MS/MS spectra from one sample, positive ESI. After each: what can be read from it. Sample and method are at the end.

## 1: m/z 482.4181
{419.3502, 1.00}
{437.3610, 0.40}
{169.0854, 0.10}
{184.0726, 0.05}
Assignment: Level 4: C29H56NO4+. Retention time: 26.8 min.
Fragment ions: 169.0854 C9H13O3+; 419.3502 C27H47O3+ (loss of C2H9NO); 437.3610 C27H49O4+ (loss of C2H7N)

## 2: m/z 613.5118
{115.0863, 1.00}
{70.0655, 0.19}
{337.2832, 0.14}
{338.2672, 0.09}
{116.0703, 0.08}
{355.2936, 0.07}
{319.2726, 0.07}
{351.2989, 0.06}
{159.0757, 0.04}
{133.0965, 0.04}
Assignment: C35H69N2O6+; most likely C35H68N2O6 as [M+H]+. No structure assigned. (p = 0.99). Retention time: 26.8 min.
Fragment ions: 70.0655 C4H8N+; 115.0863 C5H11N2O+; 116.0703 C5H10NO2+; 159.0757 C6H11N2O3+; 337.2832 C20H37N2O2+; 338.2672 C20H36NO3+; 351.2989 C21H39N2O2+
Candidates for C35H68N2O6 [M+H]+, with the chance of each: CC(C)CCCCCCCCCC(O)CC(=O)OC(CCCCCCCCCC(C)C)CC(=O)NC(CCCN)C(=O)O (in silico), p=13%; other, p=87%

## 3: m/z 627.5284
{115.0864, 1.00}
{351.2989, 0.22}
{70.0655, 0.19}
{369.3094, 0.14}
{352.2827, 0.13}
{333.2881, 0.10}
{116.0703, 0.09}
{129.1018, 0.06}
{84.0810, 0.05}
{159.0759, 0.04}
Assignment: C36H71N2O6+; most likely C36H70N2O6 as [M+H]+. No structure assigned. Class: Carboxylic acids and derivatives. (p = 0.92). Retention time: 26.8 min.
Fragment ions: 70.0655 C4H8N+; 84.0810 C5H10N+; 115.0864 C5H11N2O+; 116.0703 C5H10NO2+; 129.1018 C6H13N2O+; 351.2989 C21H39N2O2+; 369.3094 C21H41N2O3+

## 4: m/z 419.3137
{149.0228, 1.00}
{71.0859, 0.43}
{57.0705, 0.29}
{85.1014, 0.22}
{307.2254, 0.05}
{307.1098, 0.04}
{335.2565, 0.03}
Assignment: Ion C26H43O4+; neutral C26H42O4, RDBE 6; structure open. Retention time: 26.9 min.
Fragment ions: 57.0705 C4H9+; 71.0859 C5H11+; 85.1014 C6H13+; 149.0228 C8H5O3+; 307.2254 C19H31O3+ (loss of C7H12O)

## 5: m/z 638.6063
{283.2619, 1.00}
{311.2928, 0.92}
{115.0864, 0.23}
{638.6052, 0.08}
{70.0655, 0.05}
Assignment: Ion formula C40H80NO4+; adduct and structure open. (p = 0.95). Retention time: 26.9 min.
Fragment ions: 283.2619 C18H35O2+; 311.2928 C20H39O2+; 638.6052 C40H80NO4+ (precursor)

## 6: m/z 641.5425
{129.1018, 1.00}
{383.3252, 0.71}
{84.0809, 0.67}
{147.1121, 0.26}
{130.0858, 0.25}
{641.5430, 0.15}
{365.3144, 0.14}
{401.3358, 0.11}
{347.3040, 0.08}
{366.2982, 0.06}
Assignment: C37H73N2O6+; most likely C37H72N2O6 as [M+H]+. No structure assigned. Class: Carboxylic acids and derivatives. (p = 0.96). Retention time: 26.9 min.
Fragment ions: 84.0809 C5H10N+; 129.1018 C6H13N2O+; 130.0858 C6H12NO2+; 147.1121 C6H15N2O2+; 347.3040 C22H39N2O+; 365.3144 C22H41N2O2+; 383.3252 C22H43N2O3+; 401.3358 C22H45N2O4+; 641.5430 C37H73N2O6+ (precursor)

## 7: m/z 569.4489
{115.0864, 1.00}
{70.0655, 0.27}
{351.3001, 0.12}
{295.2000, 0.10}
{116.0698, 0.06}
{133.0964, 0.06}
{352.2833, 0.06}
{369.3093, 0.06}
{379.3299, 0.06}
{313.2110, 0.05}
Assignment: C32H61N2O6+; most likely C32H60N2O6 as [M+H]+. No structure assigned. Class: Carboxylic acids and derivatives. (p = 0.78). Retention time: 26.9 min.
Fragment ions: 70.0655 C4H8N+; 115.0864 C5H11N2O+; 116.0698 C5H10NO2+; 133.0964 C5H13N2O2+; 313.2110 C16H29N2O4+; 351.3001 C21H39N2O2+; 352.2833 C21H38NO3+; 369.3093 C21H41N2O3+; 379.3299 C23H43N2O2+ (loss of C9H18O4)

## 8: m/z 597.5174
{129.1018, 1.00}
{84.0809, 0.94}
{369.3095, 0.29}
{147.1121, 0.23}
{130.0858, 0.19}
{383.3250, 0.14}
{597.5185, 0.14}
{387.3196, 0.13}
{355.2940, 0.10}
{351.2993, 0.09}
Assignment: C35H69N2O5+; most likely C35H68N2O5 as [M+H]+. No structure assigned. Class: Carboxylic acids and derivatives. (p = 0.99). Retention time: 26.9 min.
Fragment ions: 84.0809 C5H10N+; 129.1018 C6H13N2O+; 130.0858 C6H12NO2+; 147.1121 C6H15N2O2+; 351.2993 C21H39N2O2+; 355.2940 C20H39N2O3+; 369.3095 C21H41N2O3+; 383.3250 C22H43N2O3+; 597.5185 C35H69N2O5+ (precursor)

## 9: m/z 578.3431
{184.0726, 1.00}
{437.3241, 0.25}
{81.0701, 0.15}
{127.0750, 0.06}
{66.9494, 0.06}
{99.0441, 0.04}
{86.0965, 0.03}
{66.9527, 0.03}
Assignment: Ion formula C28H53NO9P+; adduct and structure open. Class: Glycerophospholipids. (p = 0.96). Retention time: 26.9 min.
Fragment ions: 81.0701 C6H9+; 127.0750 C7H11O2+; 184.0726 C5H15NO4P+; 437.3241 C26H45O5+ (loss of C2H8NO4P)

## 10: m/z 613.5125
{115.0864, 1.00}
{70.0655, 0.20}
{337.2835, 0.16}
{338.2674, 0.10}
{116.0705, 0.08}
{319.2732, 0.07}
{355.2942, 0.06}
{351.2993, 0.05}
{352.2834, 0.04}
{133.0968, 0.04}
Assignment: C35H69N2O6+; most likely C35H68N2O6 as [M+H]+. No structure assigned. Class: Carboxylic acids and derivatives. (p = 0.99). Retention time: 27.0 min.
Fragment ions: 70.0655 C4H8N+; 115.0864 C5H11N2O+; 116.0705 C5H10NO2+; 319.2732 C20H35N2O+; 337.2835 C20H37N2O2+; 338.2674 C20H36NO3+; 351.2993 C21H39N2O2+; 352.2834 C21H38NO3+; 355.2942 C20H39N2O3+
Candidates for C35H68N2O6 [M+H]+, with the chance of each: CC(C)CCCCCCCCCC(O)CC(=O)OC(CCCCCCCCCC(C)C)CC(=O)NC(CCCN)C(=O)O (in silico), p=13%; other, p=87%

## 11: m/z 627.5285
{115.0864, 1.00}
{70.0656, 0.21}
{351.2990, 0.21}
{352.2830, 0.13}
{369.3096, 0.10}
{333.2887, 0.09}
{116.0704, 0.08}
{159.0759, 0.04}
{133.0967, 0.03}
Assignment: C36H71N2O6+; most likely C36H70N2O6 as [M+H]+. No structure assigned. Class: Carboxylic acids and derivatives. (p = 0.92). Retention time: 27.0 min.
Fragment ions: 70.0656 C4H8N+; 115.0864 C5H11N2O+; 116.0704 C5H10NO2+; 159.0759 C6H11N2O3+; 333.2887 C21H37N2O+; 351.2990 C21H39N2O2+; 352.2830 C21H38NO3+; 369.3096 C21H41N2O3+

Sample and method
Sample origin: Polaribacter porphyrae
Instrument: Q Exactive Plus
Preparation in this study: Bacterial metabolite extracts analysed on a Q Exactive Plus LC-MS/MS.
Material: bacterial metabolite extract
Setting: Wadden Sea isolate
Title: microbeMASST submission MPI Bremen
